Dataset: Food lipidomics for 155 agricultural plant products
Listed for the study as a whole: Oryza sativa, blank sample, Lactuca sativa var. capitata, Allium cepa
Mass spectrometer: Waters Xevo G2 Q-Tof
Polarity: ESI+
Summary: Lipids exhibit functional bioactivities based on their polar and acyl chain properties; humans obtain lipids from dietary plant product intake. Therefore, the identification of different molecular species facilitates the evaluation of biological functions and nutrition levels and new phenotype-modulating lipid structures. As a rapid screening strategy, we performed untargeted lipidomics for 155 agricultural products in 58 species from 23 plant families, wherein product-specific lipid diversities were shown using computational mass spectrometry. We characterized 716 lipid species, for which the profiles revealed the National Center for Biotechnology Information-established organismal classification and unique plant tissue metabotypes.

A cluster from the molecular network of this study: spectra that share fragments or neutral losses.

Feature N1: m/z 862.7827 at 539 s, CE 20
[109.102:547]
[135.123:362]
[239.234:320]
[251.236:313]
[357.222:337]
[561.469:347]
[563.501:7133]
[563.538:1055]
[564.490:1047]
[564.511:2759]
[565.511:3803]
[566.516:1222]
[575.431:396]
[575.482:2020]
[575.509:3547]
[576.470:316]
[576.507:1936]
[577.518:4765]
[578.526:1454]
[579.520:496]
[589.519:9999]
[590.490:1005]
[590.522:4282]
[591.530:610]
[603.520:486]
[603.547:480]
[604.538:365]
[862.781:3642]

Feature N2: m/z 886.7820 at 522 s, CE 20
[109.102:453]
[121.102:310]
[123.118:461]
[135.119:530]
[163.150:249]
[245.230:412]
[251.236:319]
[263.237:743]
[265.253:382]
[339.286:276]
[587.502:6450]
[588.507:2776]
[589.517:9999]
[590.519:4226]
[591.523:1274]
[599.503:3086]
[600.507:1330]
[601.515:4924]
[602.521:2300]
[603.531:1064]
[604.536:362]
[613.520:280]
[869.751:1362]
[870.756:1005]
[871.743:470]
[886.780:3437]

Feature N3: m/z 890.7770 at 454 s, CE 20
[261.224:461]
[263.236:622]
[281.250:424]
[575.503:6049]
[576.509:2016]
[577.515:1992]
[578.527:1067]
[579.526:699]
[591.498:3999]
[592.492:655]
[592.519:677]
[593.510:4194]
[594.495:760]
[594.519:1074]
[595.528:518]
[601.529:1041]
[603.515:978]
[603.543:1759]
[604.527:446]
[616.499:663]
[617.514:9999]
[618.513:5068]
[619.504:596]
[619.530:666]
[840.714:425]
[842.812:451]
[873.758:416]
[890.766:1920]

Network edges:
N2 vs N1: delta m/z 23.999, +C2
N3 vs N1: delta m/z 27.994, +CO

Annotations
N2: Fragments: 589.517 C38H69O4+, 587.502 C38H67O4+. triacylglycerol; TG 53:4; C56H100O6; [M+NH4]+. Only the total of carbons and double bonds is known.
N1: Fragment formulas: 589.519 C38H69O4+, 577.518 C37H69O4+, 563.538 C37H71O3+, 563.501 C36H67O4+. Composition C54H104NO6+; not identified further. Class: Glycerolipids.
N3: Peaks explained: 619.530 C39H71O5+, 618.513 C38H68NO5+, 617.514 C39H69O5+, 593.510 C37H69O5+, 591.498 C37H67O5+, 575.503 C37H67O4+. Composition C55H104NO7+; not identified further.
